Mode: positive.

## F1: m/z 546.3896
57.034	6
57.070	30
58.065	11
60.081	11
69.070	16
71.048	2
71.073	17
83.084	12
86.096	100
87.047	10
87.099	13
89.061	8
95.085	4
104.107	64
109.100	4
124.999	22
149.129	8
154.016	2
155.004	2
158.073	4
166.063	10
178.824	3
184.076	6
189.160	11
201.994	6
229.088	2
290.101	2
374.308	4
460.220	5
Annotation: Fragments: 104.107 C5H14NO+, 86.096 C5H12N+, 57.070 C4H9+. Likely formula C27H58NO6P ([M+Na]+, ion C27H58NNaO6P+). Likely class: Glycerophospholipids. (p = 0.93). RT = 332 s

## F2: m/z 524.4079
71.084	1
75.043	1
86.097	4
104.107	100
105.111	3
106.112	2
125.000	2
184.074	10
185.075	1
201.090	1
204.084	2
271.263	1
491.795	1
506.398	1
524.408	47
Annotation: Peaks explained: 104.107 C5H14NO+, 86.097 C5H12N+. The ion is C27H59NO6P+. Likely class: Glycerophospholipids. (p = 1.00). RT = 333 s

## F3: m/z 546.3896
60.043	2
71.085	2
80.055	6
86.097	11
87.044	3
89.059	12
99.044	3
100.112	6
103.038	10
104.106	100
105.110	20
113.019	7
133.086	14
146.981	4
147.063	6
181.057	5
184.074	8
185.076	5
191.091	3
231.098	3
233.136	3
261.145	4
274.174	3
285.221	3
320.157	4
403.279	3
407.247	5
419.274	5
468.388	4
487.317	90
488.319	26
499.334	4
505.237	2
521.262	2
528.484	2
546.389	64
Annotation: Assigned ions: 487.317 C24H49NaO6P+, 104.106 C5H14NO+, 86.097 C5H12N+. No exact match. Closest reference: LPC O-18:0 ([M+Na]+ 532.3737), shifted by +14.0157 (+CH2). Formula C27H58NO6P, [M+Na]+. The formula is firmer than the structure. RT = 334 s

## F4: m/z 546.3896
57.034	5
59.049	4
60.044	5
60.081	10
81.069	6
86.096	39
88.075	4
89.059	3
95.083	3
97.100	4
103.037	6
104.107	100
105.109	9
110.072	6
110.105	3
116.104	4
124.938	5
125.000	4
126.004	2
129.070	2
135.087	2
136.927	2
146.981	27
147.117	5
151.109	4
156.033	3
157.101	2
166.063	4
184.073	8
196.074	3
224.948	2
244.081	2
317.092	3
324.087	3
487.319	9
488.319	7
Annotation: Fragments: 146.981 C2H5NaO4P+, 104.107 C5H14NO+, 86.096 C5H12N+, 60.081 C3H10N+. Likely formula C27H58NO6P ([M+Na]+, ion C27H58NNaO6P+). Likely class: Glycerophospholipids. (p = 0.90). RT = 334 s.
Chance of each structure for C27H58NO6P [M+Na]+: Edelfosine, CCCCCCCCCCCCCCCCCCOCC(COP(=O)([O-])OCC[N+](C)(C)C)OC 47%; PC(O-1:0/O-18:0), CCCCCCCCCCCCCCCCCCOC(COC)COP(=O)([O-])OCC[N+](C)(C)C 3%; something else 50%

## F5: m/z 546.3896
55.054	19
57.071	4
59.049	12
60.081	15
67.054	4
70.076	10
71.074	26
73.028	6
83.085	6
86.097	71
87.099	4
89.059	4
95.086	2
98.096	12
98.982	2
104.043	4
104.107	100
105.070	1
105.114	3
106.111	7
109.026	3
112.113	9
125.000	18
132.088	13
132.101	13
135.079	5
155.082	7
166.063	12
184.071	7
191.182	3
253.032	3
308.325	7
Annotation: Peaks explained: 132.101 C6H14NO2+, 104.107 C5H14NO+, 98.096 C6H12N+, 86.097 C5H12N+, 60.081 C3H10N+, 55.054 C4H7+. Likely formula C27H58NO6P ([M+Na]+, ion C27H58NNaO6P+). Likely class: Glycerophospholipids. (p = 0.93). RT = 335 s

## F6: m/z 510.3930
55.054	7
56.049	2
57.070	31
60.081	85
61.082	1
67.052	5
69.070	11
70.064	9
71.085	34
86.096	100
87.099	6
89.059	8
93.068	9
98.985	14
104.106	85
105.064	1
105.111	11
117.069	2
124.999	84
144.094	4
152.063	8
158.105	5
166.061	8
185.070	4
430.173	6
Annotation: Fragments: 124.999 C2H6O4P+, 104.106 C5H14NO+, 86.096 C5H12N+, 71.085 C5H11+, 60.081 C3H10N+, 57.070 C4H9+. Best ion formula, uncertain: C26H57NO6P+. Likely class: Glycerophospholipids. (p = 0.62). RT = 336 s

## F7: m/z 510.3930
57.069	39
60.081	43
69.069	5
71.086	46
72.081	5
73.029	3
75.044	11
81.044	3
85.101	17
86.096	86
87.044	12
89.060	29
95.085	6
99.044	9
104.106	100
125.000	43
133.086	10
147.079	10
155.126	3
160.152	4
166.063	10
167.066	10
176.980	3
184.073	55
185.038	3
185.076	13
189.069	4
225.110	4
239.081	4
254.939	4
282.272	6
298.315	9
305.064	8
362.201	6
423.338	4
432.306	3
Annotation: Assigned ions: 104.106 C5H14NO+, 86.096 C5H12N+, 71.086 C5H11+. C26H56NO6P, [M+H]+: LPC O-18:0 or an isomer (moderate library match). The spectrum gives chain length, not branching or attachment site. Class: ether lysophosphatidylcholine. RT = 339 s

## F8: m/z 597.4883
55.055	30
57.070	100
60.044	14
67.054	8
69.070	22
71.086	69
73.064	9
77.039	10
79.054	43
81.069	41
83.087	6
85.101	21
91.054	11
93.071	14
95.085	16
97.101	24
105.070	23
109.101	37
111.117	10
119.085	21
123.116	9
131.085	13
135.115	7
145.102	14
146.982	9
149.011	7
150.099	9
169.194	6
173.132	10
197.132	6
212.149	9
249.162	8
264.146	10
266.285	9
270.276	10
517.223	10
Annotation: Assigned ions: 71.086 C5H11+, 57.070 C4H9+. The ion is C39H65O4+. (p = 0.93). RT = 345 s

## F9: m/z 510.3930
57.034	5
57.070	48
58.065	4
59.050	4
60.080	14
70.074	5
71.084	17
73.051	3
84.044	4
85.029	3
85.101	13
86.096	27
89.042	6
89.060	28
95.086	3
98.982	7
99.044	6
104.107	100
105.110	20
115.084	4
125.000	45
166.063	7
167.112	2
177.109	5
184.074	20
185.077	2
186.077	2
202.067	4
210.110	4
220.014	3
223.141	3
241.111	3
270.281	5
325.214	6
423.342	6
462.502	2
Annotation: Fragment formulas: 104.107 C5H14NO+, 57.070 C4H9+. Best ion formula, uncertain: C26H57NO6P+. Likely class: Glycerophospholipids. (p = 0.62). RT = 345 s

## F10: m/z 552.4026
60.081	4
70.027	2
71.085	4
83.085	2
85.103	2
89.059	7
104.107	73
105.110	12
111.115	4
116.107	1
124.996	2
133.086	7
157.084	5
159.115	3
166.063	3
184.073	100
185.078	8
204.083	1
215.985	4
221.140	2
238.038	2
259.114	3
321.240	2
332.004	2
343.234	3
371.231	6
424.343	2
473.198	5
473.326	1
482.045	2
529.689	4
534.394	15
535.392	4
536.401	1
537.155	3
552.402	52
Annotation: Fragments: 534.394 C28H57NO6P+, 104.107 C5H14NO+. Lipid: LPC 20:0 (C28H58NO7P, [M+H]+). The spectrum gives chain length, not branching or attachment site. RT = 348 s

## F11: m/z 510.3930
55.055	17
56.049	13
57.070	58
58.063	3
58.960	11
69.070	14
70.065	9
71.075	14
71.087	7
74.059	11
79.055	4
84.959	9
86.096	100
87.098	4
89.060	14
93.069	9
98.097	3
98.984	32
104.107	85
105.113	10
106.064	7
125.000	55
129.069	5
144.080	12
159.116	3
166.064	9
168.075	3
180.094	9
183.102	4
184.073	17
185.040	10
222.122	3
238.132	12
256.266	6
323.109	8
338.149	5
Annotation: Peaks explained: 125.000 C2H6O4P+, 104.107 C5H14NO+, 86.096 C5H12N+, 57.070 C4H9+. Best ion formula, uncertain: C26H57NO6P+. Likely class: Glycerophospholipids. (p = 0.62). RT = 353 s

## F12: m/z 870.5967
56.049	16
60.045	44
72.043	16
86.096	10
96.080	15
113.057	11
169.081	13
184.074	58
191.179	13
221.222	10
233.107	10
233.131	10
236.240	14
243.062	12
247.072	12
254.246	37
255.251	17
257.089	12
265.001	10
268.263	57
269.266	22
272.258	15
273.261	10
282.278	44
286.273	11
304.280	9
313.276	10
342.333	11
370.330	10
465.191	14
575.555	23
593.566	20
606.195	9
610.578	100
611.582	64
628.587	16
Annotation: Peaks explained: 610.578 C38H76NO4+, 268.263 C17H34NO+, 60.045 C2H6NO+. Level 4: C51H85NO8P+. RT = 355 s

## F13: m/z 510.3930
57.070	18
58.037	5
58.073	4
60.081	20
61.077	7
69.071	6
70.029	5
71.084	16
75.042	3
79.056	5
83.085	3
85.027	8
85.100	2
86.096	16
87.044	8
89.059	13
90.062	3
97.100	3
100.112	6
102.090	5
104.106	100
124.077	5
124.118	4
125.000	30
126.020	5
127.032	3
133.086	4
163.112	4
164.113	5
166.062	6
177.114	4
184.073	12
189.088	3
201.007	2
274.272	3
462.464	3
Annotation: Fragments: 125.000 C2H6O4P+, 104.106 C5H14NO+, 60.081 C3H10N+. C26H56NO6P, [M+H]+: LPC O-18:0 or an isomer (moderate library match). The spectrum gives chain length, not branching or attachment site. Compound class: ether lysophosphatidylcholine. RT = 356 s

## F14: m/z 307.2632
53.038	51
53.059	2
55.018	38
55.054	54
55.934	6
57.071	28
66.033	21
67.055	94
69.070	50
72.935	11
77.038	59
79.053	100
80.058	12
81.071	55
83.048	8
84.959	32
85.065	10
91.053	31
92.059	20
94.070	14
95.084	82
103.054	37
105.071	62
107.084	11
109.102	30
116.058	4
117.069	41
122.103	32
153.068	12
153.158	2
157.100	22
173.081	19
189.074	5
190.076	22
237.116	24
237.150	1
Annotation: Assigned ions: 79.053 C6H7+, 67.055 C5H7+. The ion is C20H35O2+. (p = 1.00). RT = 361 s

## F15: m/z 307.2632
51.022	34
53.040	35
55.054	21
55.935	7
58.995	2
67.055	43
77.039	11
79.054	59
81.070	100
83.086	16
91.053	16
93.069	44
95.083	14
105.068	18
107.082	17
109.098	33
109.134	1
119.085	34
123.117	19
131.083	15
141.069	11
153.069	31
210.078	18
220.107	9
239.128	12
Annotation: Fragment formulas: 93.069 C7H9+, 81.070 C6H9+, 79.054 C6H7+, 67.055 C5H7+. The ion is C20H35O2+. (p = 1.00). RT = 362 s

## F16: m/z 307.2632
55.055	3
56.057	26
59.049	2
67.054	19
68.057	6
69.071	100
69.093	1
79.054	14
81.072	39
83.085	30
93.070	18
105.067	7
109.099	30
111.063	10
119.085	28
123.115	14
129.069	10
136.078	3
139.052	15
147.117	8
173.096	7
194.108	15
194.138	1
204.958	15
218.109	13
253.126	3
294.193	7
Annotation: Main product ions: 83.085 C6H11+, 69.071 C5H9+. The ion is C20H35O2+. (p = 1.00). RT = 364 s

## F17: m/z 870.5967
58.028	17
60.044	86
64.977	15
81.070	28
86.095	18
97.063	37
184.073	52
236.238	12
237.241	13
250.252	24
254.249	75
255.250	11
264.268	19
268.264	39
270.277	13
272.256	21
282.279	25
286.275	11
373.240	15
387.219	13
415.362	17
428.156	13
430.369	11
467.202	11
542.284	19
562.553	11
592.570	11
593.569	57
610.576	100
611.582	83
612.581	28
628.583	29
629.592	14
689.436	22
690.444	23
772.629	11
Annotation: Fragment formulas: 610.576 C38H76NO4+, 60.044 C2H6NO+. The ion is best explained as C51H85NO8P+. RT = 366 s

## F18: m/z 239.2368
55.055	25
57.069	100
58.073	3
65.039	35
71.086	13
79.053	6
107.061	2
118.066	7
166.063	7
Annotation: Fragments: 71.086 C5H11+, 65.039 C5H5+, 57.069 C4H9+, 55.055 C4H7+. The ion is C16H31O+. (p = 0.93). RT = 380 s

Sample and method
Organism: Tunicata
Instrument: 6545 Q-TOF LC/MS
Preparation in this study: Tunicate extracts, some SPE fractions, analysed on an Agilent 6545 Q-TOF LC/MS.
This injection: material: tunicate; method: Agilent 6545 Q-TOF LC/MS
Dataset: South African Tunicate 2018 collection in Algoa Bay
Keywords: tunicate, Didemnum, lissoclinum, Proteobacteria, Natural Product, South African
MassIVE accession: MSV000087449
